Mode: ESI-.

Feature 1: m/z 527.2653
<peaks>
* 57.0344 : 2 (C3H5O-)
* 59.9851 : 2
* 61.9879 : 1
* 69.0345 : 1 (C4H5O-)
* 71.0501 : 2 (C4H7O-)
* 81.0346 : 8 (C5H5O-)
* 83.0504 : 1 (C5H7O-)
* 95.0868 : 1 (C7H11-)
* 97.0295 : 1 (C5H5O2-)
* 98.0372 : 1
* 99.0452 : 6 (C5H7O2-)
* 109.0659 : 1 (C7H9O-)
* 111.0450 : 1 (C6H7O2-)
* 121.0660 : 9 (C8H9O-)
* 125.0246 : 9 (C6H5O3-)
* 137.0608 : 2 (C8H9O2-)
* 138.0687 : 4 (C8H10O2-•)
* 139.0765 : 8 (C8H11O2-)
* 165.0558 : 2 (C9H9O3-)
* 183.0662 : 8 (C9H11O4-)
* 223.0053 : 1
* 271.2066 : 4 (C19H27O-)
* 271.2320 : 1
* 299.2014 : 9 (C20H27O2-)
* 343.1903 : 4
* 359.2758 : 1 (C27H35-)
* 377.2866 : 5 (C27H37O-)
* 403.2648 : 2 (C28H35O2-)
* 421.2742 : 4 (C28H37O3-)
* 425.2336 : 1 (C26H33O5-)
* 439.2852 : 15 (C28H39O4- loss of C2O4)
* 440.2888 : 2
* 455.2821 : 1 (C28H39O5- loss of C2O3)
* 467.8326 : 1
* 483.2750 : 5 (C29H39O6- loss of CO2)
* 527.2653 : 100 (precursor)
</peaks>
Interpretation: Likely formula C30H40O8 ([M-H]-, ion C30H39O8-). CE 27.5.

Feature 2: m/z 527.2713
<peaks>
* 55.0188 : 2
* 57.0345 : 2
* 59.0139 : 40 (C2H3O2-)
* 61.9883 : 11
* 71.0139 : 23 (C3H3O2-)
* 73.0296 : 12 (C3H5O2-)
* 83.0141 : 6 (C4H3O2-)
* 85.0296 : 12 (C4H5O2-)
* 87.0089 : 1
* 89.0246 : 3
* 95.0140 : 2
* 99.0088 : 5 (C4H3O3-)
* 101.0245 : 24 (C4H5O3-)
* 111.0088 : 2
* 113.0245 : 10 (C5H5O3-)
* 125.0248 : 2
* 131.0351 : 9 (C5H7O4-)
* 143.0352 : 1
* 159.0297 : 2
* 161.0458 : 8 (C6H9O5-)
* 263.1503 : 2
* 285.0413 : 1
* 335.2078 : 100 (C16H31O7-)
* 336.2119 : 6
* 347.1858 : 1
* 395.1922 : 3
* 467.2499 : 18 (C21H39O11- loss of C2H4O2)
* 467.3109 : 2
* 468.2527 : 2
* 491.1841 : 1
</peaks>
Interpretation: The ion is C23H43O13-. Likely class: Fatty Acyls. CE 27.5.

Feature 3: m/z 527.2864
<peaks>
* 59.0138 : 6 (C2H3O2-)
* 71.0138 : 5 (C3H3O2-)
* 85.0296 : 1
* 89.0245 : 5 (C3H5O3-)
* 101.0245 : 5 (C4H5O3-)
* 113.0245 : 2
* 161.0455 : 2
* 165.1285 : 14 (C11H17O-)
* 233.1547 : 6 (C15H21O2-)
* 247.2068 : 8 (C17H27O-)
* 253.0929 : 17 (C9H17O8-)
* 273.1859 : 4 (C18H25O2-)
* 291.1966 : 100 (C18H27O3-)
* 292.2001 : 6
</peaks>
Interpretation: The ion is C27H43O10-. Likely class: Fatty Acyls. CE 27.5.

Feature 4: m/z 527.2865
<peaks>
* 57.0345 : 19 (C3H5O-)
* 59.0139 : 19 (C2H3O2-)
* 71.0138 : 8 (C3H3O2-)
* 73.0294 : 2
* 83.0138 : 1
* 85.0298 : 3
* 87.0089 : 1
* 89.0245 : 4 (C3H5O3-)
* 95.0503 : 2
* 99.0453 : 16 (C5H7O2-)
* 101.0246 : 9 (C4H5O3-)
* 111.0817 : 7 (C7H11O-)
* 113.0246 : 4
* 125.0248 : 5 (C6H5O3-)
* 137.0610 : 3
* 161.0457 : 4
* 167.1079 : 2
* 177.1289 : 2
* 179.1078 : 1
* 195.1393 : 5 (C12H19O2-)
* 247.2071 : 2
* 253.0931 : 17 (C9H17O8-)
* 273.1876 : 1
* 291.1968 : 100 (C18H27O3-)
* 292.2005 : 5
* 383.2445 : 4
</peaks>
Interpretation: Likely formula C27H44O10 ([M-H]-, ion C27H43O10-). Likely class: Fatty Acyls. CE 27.5.

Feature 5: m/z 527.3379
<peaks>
* 51.9328 : 2
* 59.0138 : 24 (C2H3O2-)
* 125.9459 : 2
* 133.0296 : 2
* 335.0394 : 2
* 361.2552 : 2
* 409.3116 : 12 (C28H41O2-)
* 423.3303 : 2
* 437.3062 : 79 (C29H41O3- loss of C3H6O3)
* 438.3127 : 8
* 455.3173 : 7 (C29H43O4- loss of C3H4O2)
* 467.3181 : 3
* 497.3269 : 4 (C31H45O5- loss of CH2O)
* 527.3389 : 100 (precursor)
</peaks>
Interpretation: Likely formula C32H48O6 ([M-H]-, ion C32H47O6-). CE 27.5.

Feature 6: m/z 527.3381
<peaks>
* 59.0130 : 20 (C2H3O2-)
* 59.0164 : 3
* 69.0365 : 4
* 99.0453 : 18 (C5H7O2-)
* 383.2973 : 4 (C26H39O2-)
* 423.3270 : 2
* 437.3083 : 2
* 449.3041 : 1
* 467.3168 : 98 (C30H43O4- loss of C2H4O2)
* 468.3201 : 10
* 497.3269 : 2
* 527.3384 : 100 (precursor)
</peaks>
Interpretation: The ion is C32H47O6-. CE 27.5.

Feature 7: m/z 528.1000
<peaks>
* 59.0139 : 5 (C2H3O2-)
* 61.9883 : 86
* 65.0033 : 10 (C4HO-)
* 69.0335 : 2
* 71.0140 : 4
* 83.0141 : 7 (C4H3O2-)
* 107.0139 : 20
* 109.0303 : 3
* 123.0453 : 9 (C7H7O2-)
* 125.0245 : 17 (C6H5O3-)
* 133.0301 : 5 (C8H5O2-)
* 143.0884 : 3
* 150.0325 : 6
* 151.0038 : 100
* 151.0401 : 22 (C8H7O3-)
* 152.0105 : 5
* 177.0194 : 3
* 178.9989 : 7
* 191.0563 : 4 (C7H11O6-)
* 285.0411 : 68 (C15H9O6-)
* 339.0714 : 5
* 363.4199 : 3
* 395.0805 : 3
* 465.1044 : 72
* 466.1092 : 4
</peaks>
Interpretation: The ion is best explained as C21H22NO15-. CE 27.5.

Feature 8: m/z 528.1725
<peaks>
* 59.0139 : 10 (C2H3O2-)
* 61.9883 : 5
* 71.0139 : 10 (C3H3O2-)
* 72.9930 : 1
* 73.0295 : 6 (C3H5O2-)
* 75.0088 : 15 (C2H3O3-)
* 85.0295 : 4 (C4H5O2-)
* 87.0088 : 16 (C3H3O3-)
* 89.0247 : 4 (C3H5O3-)
* 101.0245 : 7 (C4H5O3-)
* 103.0400 : 2
* 109.0294 : 1
* 113.0244 : 1
* 115.0556 : 8 (C9H7-)
* 116.0510 : 2
* 125.0242 : 2
* 130.0664 : 9 (C9H8N-)
* 131.0350 : 3
* 132.0457 : 27 (C8H6NO-)
* 134.0376 : 1
* 143.0352 : 3
* 144.0454 : 2
* 157.0532 : 1
* 158.0613 : 100 (C10H8NO-)
* 159.0647 : 3
* 163.0618 : 2
* 174.0557 : 4 (C10H8NO2-)
* 191.0563 : 3
* 202.0511 : 46 (C11H8NO3-)
* 203.0544 : 2
* 205.0715 : 3
* 220.0614 : 8 (C11H10NO4-)
* 262.0724 : 2
* 383.1191 : 8 (C14H23O12-)
* 395.1192 : 11 (C15H23O12-)
* 528.1724 : 91 (precursor)
</peaks>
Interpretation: Tentative composition C23H30NO13-. CE 27.5.

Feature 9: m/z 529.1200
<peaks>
* 57.0345 : 15 (C3H5O-)
* 59.0137 : 7 (C2H3O2-)
* 68.9981 : 2
* 69.0449 : 13
* 71.0139 : 5 (C3H3O2-)
* 73.0295 : 4 (C3H5O2-)
* 75.0088 : 4
* 83.0138 : 3
* 83.0500 : 2
* 84.0218 : 2
* 85.0296 : 100 (C4H5O2-)
* 93.0347 : 14 (C6H5O-)
* 103.0036 : 2
* 109.0300 : 4
* 111.0087 : 7 (C5H3O3-)
* 111.0452 : 5 (C6H7O2-)
* 119.0503 : 12 (C8H7O-)
* 129.0194 : 18 (C5H5O4-)
* 134.0374 : 2
* 135.0453 : 4 (C8H7O2-)
* 137.0246 : 5 (C7H5O3-)
* 147.0301 : 21 (C5H7O5-)
* 163.0403 : 8 (C9H7O3-)
* 173.0096 : 3
* 173.0461 : 9 (C7H9O5-)
* 179.0343 : 3
* 191.0198 : 66 (C6H7O7-)
* 191.0565 : 4 (C7H11O6-)
* 193.0507 : 4 (C10H9O4-)
* 193.0660 : 2
* 209.0300 : 10 (C6H9O8-)
* 213.0913 : 2
* 293.1042 : 6 (C15H17O6-)
* 319.0825 : 3
* 337.0930 : 45 (C16H17O8-)
* 529.1245 : 8 (precursor)
</peaks>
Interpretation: The ion is C22H25O15-. CE 27.5.

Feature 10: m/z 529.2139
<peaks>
* 55.0187 : 3
* 57.0345 : 4 (C3H5O-)
* 59.0138 : 46 (C2H3O2-)
* 61.9883 : 8
* 71.0139 : 48 (C3H3O2-)
* 72.9931 : 3
* 73.0295 : 15 (C3H5O2-)
* 83.0139 : 8 (C4H3O2-)
* 85.0295 : 24 (C4H5O2-)
* 87.0089 : 4
* 89.0245 : 27 (C3H5O3-)
* 93.0347 : 2
* 95.0141 : 3
* 97.0296 : 2
* 99.0088 : 8 (C4H3O3-)
* 101.0245 : 39 (C4H5O3-)
* 111.0088 : 3
* 113.0247 : 23 (C5H5O3-)
* 119.0349 : 7 (C4H7O4-)
* 125.0246 : 4 (C6H5O3-)
* 129.0197 : 2
* 131.0351 : 13 (C5H7O4-)
* 135.0455 : 2
* 143.0349 : 6 (C6H7O4-)
* 149.0458 : 4
* 159.0298 : 2
* 161.0459 : 11 (C6H9O5-)
* 173.0459 : 2
* 179.0569 : 3
* 191.0558 : 5 (C7H11O6-)
* 235.0610 : 2
* 235.1188 : 35 (C10H19O6-)
* 331.1418 : 2
* 367.1610 : 100 (C15H27O10-)
* 368.1637 : 6
* 529.2150 : 66 (precursor)
</peaks>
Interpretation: Likely formula C21H38O15 ([M-H]-, ion C21H37O15-). Likely class: Organooxygen compounds. CE 27.5.

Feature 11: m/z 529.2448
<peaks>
* 57.0345 : 4
* 59.0137 : 4
* 67.0188 : 3
* 69.0345 : 4
* 71.0137 : 4 (C3H3O2-)
* 72.9931 : 65 (C2HO3-)
* 85.0294 : 3
* 93.0347 : 5 (C6H5O-)
* 93.0712 : 3
* 95.0503 : 13 (C6H7O-)
* 97.0295 : 12 (C5H5O2-)
* 107.0502 : 4 (C7H7O-)
* 109.0659 : 5 (C7H9O-)
* 121.0660 : 4
* 122.0376 : 13 (C7H6O2-•)
* 123.0815 : 5 (C8H11O-)
* 137.0610 : 100 (C8H9O2-)
* 138.0639 : 3
* 149.0605 : 3
* 151.0764 : 3
* 203.1076 : 3
* 253.1081 : 4 (C13H17O5-)
* 271.1187 : 4
* 299.1659 : 6 (C19H23O3-)
* 355.1555 : 3
* 373.1666 : 8 (C21H25O6-)
* 374.1710 : 5
* 413.1972 : 4
* 437.2326 : 3
* 467.2430 : 9
* 493.2251 : 3
* 501.2502 : 23 (C28H37O8- loss of CO)
* 502.2523 : 4
* 511.2340 : 36 (C29H35O8- loss of H2O)
* 512.2372 : 3
* 529.2440 : 90 (precursor)
</peaks>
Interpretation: Likely formula C29H38O9 ([M-H]-, ion C29H37O9-). CE 27.5.

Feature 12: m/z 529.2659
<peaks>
* 55.0187 : 5 (C3H3O-)
* 57.0344 : 5 (C3H5O-)
* 58.0061 : 3
* 59.0138 : 64 (C2H3O2-)
* 61.9884 : 10
* 69.0347 : 4
* 71.0139 : 100 (C3H3O2-)
* 72.9931 : 9 (C2HO3-)
* 73.0296 : 34 (C3H5O2-)
* 83.0139 : 15 (C4H3O2-)
* 85.0296 : 40 (C4H5O2-)
* 87.0088 : 5 (C3H3O3-)
* 89.0245 : 58 (C3H5O3-)
* 95.0141 : 6 (C5H3O2-)
* 97.0298 : 11 (C5H5O2-)
* 99.0089 : 30 (C4H3O3-)
* 101.0245 : 79 (C4H5O3-)
* 113.0247 : 32 (C5H5O3-)
* 115.0401 : 5 (C5H7O3-)
* 119.0351 : 6 (C4H7O4-)
* 121.0295 : 4
* 125.0247 : 11 (C6H5O3-)
* 131.0350 : 13 (C5H7O4-)
* 143.0353 : 9 (C6H7O4-)
* 149.0457 : 31 (C5H9O5-)
* 159.0303 : 4 (C6H7O5-)
* 161.0457 : 51 (C6H9O5-)
* 191.0563 : 10 (C7H11O6-)
* 233.0671 : 12 (C9H13O7-)
* 293.0886 : 8 (C11H17O9-)
* 397.2231 : 55 (C21H33O7-)
* 397.2723 : 4
* 398.2268 : 5
* 467.2061 : 3
* 485.2925 : 4
* 529.2677 : 92 (precursor)
</peaks>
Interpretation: The ion is C26H41O11-. Likely class: Prenol lipids. CE 27.5.

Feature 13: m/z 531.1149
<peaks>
* 59.0135 : 2
* 71.0138 : 2
* 85.0296 : 11 (C4H5O2-)
* 87.0089 : 3
* 93.0345 : 7 (C6H5O-)
* 96.9599 : 2
* 109.0297 : 13 (C6H5O2-)
* 127.0402 : 2
* 145.0294 : 5 (C9H5O2-)
* 147.0455 : 6 (C9H7O2-)
* 157.0297 : 6
* 159.0455 : 8 (C10H7O2-)
* 173.0242 : 3
* 173.0455 : 2
* 175.0401 : 5 (C10H7O3-)
* 185.0254 : 3
* 191.0563 : 63 (C7H11O6-)
* 199.0974 : 2
* 221.0604 : 4 (C15H9O2-)
* 229.0143 : 36
* 230.0200 : 3
* 239.0709 : 3
* 249.0559 : 5 (C16H9O3-)
* 250.0633 : 3
* 266.0579 : 2
* 267.0661 : 18 (C16H11O4-)
* 269.0804 : 2
* 277.0512 : 13 (C17H9O4-)
* 293.0464 : 4 (C17H9O5-)
* 294.0544 : 2
* 295.0613 : 25 (C17H11O5-)
* 296.0636 : 2
* 339.0511 : 100 (C18H11O7-)
* 340.0539 : 9
* 357.0981 : 5 (C19H17O7-)
* 531.1134 : 11 (precursor)
</peaks>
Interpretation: The ion is C25H23O13-. CE 27.5.

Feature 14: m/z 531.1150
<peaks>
* 59.0138 : 11 (C2H3O2-)
* 71.0138 : 10 (C3H3O2-)
* 85.0296 : 11 (C4H5O2-)
* 87.0088 : 4
* 89.0246 : 9 (C3H5O3-)
* 93.0347 : 5 (C6H5O-)
* 101.0244 : 7 (C4H5O3-)
* 109.0296 : 17 (C6H5O2-)
* 113.0246 : 5 (C5H5O3-)
* 119.0350 : 3
* 125.0609 : 8 (C7H9O2-)
* 143.0716 : 22 (C7H11O3-)
* 145.0297 : 7 (C9H5O2-)
* 147.0454 : 7 (C9H7O2-)
* 157.0295 : 7
* 159.0453 : 9 (C10H7O2-)
* 161.0458 : 4
* 175.0403 : 4 (C10H7O3-)
* 179.0563 : 6 (C6H11O6-)
* 185.0245 : 3
* 191.0563 : 61 (C7H11O6-)
* 221.0664 : 7 (C8H13O7-)
* 229.0143 : 35
* 239.0715 : 3
* 249.0560 : 8 (C16H9O3-)
* 250.0632 : 3
* 263.0776 : 3
* 267.0663 : 21 (C16H11O4-)
* 277.0506 : 13 (C17H9O4-)
* 278.0576 : 3
* 293.0457 : 5 (C17H9O5-)
* 294.0532 : 3
* 295.0613 : 27 (C17H11O5-)
* 339.0511 : 100 (C18H11O7-)
* 340.0541 : 8
* 531.1145 : 12 (precursor)
</peaks>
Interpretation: Likely formula C25H24O13 ([M-H]-, ion C25H23O13-). CE 27.5.
Possible structures for C25H24O13 [M-H]- (probability): O=C(O)CC1OCC(O)C(O)C1OC(=O)C1=Cc2cc(O)c(O)cc2C(c2ccc(O)c(O)c2)C1C(=O)O, p=0.25; O=C(O)C1=Cc2cc(O)c(O)cc2C(c2ccc(O)c(O)c2)C1C(=O)OC1CC(O)(C(=O)O)CC(O)C1O (in silico), p=0.04; other, p=0.71

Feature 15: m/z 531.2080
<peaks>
* 59.0138 : 30 (C2H3O2-)
* 61.9883 : 4
* 71.0139 : 27 (C3H3O2-)
* 73.0296 : 14 (C3H5O2-)
* 83.0501 : 8 (C5H7O-)
* 85.0296 : 17 (C4H5O2-)
* 89.0246 : 18 (C3H5O3-)
* 95.0141 : 4
* 96.9601 : 11
* 97.0661 : 4
* 99.0818 : 4
* 101.0246 : 21 (C4H5O3-)
* 111.0453 : 22 (C6H7O2-)
* 113.0247 : 11 (C5H5O3-)
* 119.0350 : 8 (C4H7O4-)
* 121.0294 : 4
* 125.0245 : 5 (C6H5O3-)
* 127.0765 : 16 (C7H11O2-)
* 131.0349 : 6 (C5H7O4-)
* 149.0453 : 5 (C5H9O5-)
* 151.1130 : 8 (C10H15O-)
* 152.0480 : 4
* 161.0453 : 12 (C6H9O5-)
* 169.1234 : 8 (C10H17O2-)
* 176.9695 : 5
* 237.1863 : 4 (C15H25O2-)
* 263.1657 : 7 (C16H23O3-)
* 281.1758 : 100 (C16H25O4-)
* 282.1791 : 4
* 307.1553 : 14 (C17H23O5-)
* 325.1665 : 24 (C17H25O6-)
* 369.1555 : 19 (C18H25O8-)
* 399.2390 : 12 (C21H35O7-)
* 487.2173 : 11
* 487.2935 : 6
* 531.2058 : 17 (precursor)
</peaks>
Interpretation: The ion is C24H35O13-. CE 27.5.

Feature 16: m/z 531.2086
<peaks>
* 57.0344 : 5 (C3H5O-)
* 59.0138 : 52 (C2H3O2-)
* 69.0415 : 17
* 69.0457 : 16
* 71.0138 : 67 (C3H3O2-)
* 73.0295 : 24 (C3H5O2-)
* 83.0139 : 7 (C4H3O2-)
* 85.0296 : 32 (C4H5O2-)
* 87.0089 : 5 (C3H3O3-)
* 89.0245 : 21 (C3H5O3-)
* 95.0142 : 4 (C5H3O2-)
* 97.0297 : 10 (C5H5O2-)
* 99.0091 : 10 (C4H3O3-)
* 101.0244 : 43 (C4H5O3-)
* 105.8635 : 4
* 109.0658 : 4
* 113.0246 : 25 (C5H5O3-)
* 119.0347 : 4 (C4H7O4-)
* 131.0349 : 16 (C5H7O4-)
* 143.0350 : 7 (C6H7O4-)
* 159.0306 : 7 (C6H7O5-)
* 161.0459 : 39 (C6H9O5-)
* 191.0563 : 4
* 193.1606 : 5 (C13H21O-)
* 203.1444 : 9 (C14H19O-)
* 221.1546 : 91 (C14H21O2-)
* 222.1588 : 4
* 222.9705 : 4
* 237.1498 : 19 (C14H21O3-)
* 265.1443 : 36 (C15H21O4-)
* 283.1553 : 51 (C15H23O5-)
* 289.9842 : 4
* 325.1661 : 100 (C17H25O6-)
* 326.1705 : 6
* 399.2388 : 58 (C21H35O7-)
* 487.2185 : 14 (C23H35O11- loss of CO2)
</peaks>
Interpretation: The ion is C24H35O13-. CE 27.5.

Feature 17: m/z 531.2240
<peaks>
* 57.0345 : 4 (C3H5O-)
* 59.0139 : 14 (C2H3O2-)
* 69.0346 : 4 (C4H5O-)
* 71.0139 : 18 (C3H3O2-)
* 72.9931 : 40 (C2HO3-)
* 73.0295 : 8 (C3H5O2-)
* 75.0088 : 14 (C2H3O3-)
* 81.0347 : 3 (C5H5O-)
* 83.0507 : 3 (C5H7O-)
* 85.0295 : 10 (C4H5O2-)
* 89.0245 : 15 (C3H5O3-)
* 97.0295 : 17 (C5H5O2-)
* 97.0663 : 3 (C6H9O-)
* 99.0453 : 3 (C5H7O2-)
* 101.0244 : 15 (C4H5O3-)
* 109.0295 : 4 (C6H5O2-)
* 111.0455 : 4 (C6H7O2-)
* 113.0244 : 5 (C5H5O3-)
* 122.0372 : 3
* 125.0251 : 4 (C6H5O3-)
* 131.0355 : 4 (C5H7O4-)
* 137.0612 : 9 (C8H9O2-)
* 139.0773 : 3 (C8H11O2-)
* 149.0460 : 10 (C5H9O5-)
* 161.0462 : 4 (C6H9O5-)
* 163.0764 : 3 (C10H11O2-)
* 165.0923 : 3 (C10H13O2-)
* 191.0567 : 4 (C7H11O6-)
* 191.1085 : 4 (C12H15O2-)
* 227.0925 : 57 (C11H15O5-)
* 399.2392 : 7
* 495.2017 : 4
* 503.2354 : 3
* 513.2140 : 16 (C28H33O9- loss of H2O)
* 513.2833 : 5
* 531.2234 : 100 (precursor)
</peaks>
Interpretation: Tentative composition C28H35O10-. CE 27.5.

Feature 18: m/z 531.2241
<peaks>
* 57.0344 : 2 (C3H5O-)
* 69.0346 : 9 (C4H5O-)
* 71.0139 : 7 (C3H3O2-)
* 73.0294 : 3 (C3H5O2-)
* 83.0139 : 1
* 85.0297 : 4 (C4H5O2-)
* 87.0088 : 1
* 89.0246 : 3 (C3H5O3-)
* 97.0296 : 39 (C5H5O2-)
* 101.0244 : 5 (C4H5O3-)
* 107.0499 : 1
* 107.0866 : 2 (C8H11-)
* 109.0659 : 15 (C7H9O-)
* 113.0245 : 3 (C5H5O3-)
* 121.0656 : 2 (C8H9O-)
* 122.0375 : 1
* 125.0241 : 1
* 131.0347 : 2 (C5H7O4-)
* 137.0606 : 2 (C8H9O2-)
* 141.0710 : 5 (C11H9-)
* 159.0814 : 3 (C11H11O-)
* 161.0460 : 3 (C6H9O5-)
* 161.0972 : 2 (C11H13O-)
* 163.1130 : 10 (C11H15O-)
* 176.9694 : 1
* 199.1127 : 5 (C14H15O-)
* 207.1020 : 2
* 251.1432 : 2
* 269.1545 : 1
* 279.1242 : 2 (C15H19O5-)
* 309.1865 : 2 (C21H25O2-)
* 389.1984 : 3 (C22H29O6-)
* 399.2389 : 4
* 469.2228 : 4 (C27H33O7- loss of CH2O3)
* 513.2145 : 1
* 531.2226 : 100 (precursor)
</peaks>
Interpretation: Likely formula C28H36O10 ([M-H]-, ion C28H35O10-). CE 27.5.

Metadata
Species named by the depositors: Schisandra chinensis
Instrument: Q Exactive
Project: Reference metabolome of Schisandra chinensis, several tissues, redundant spectra removed
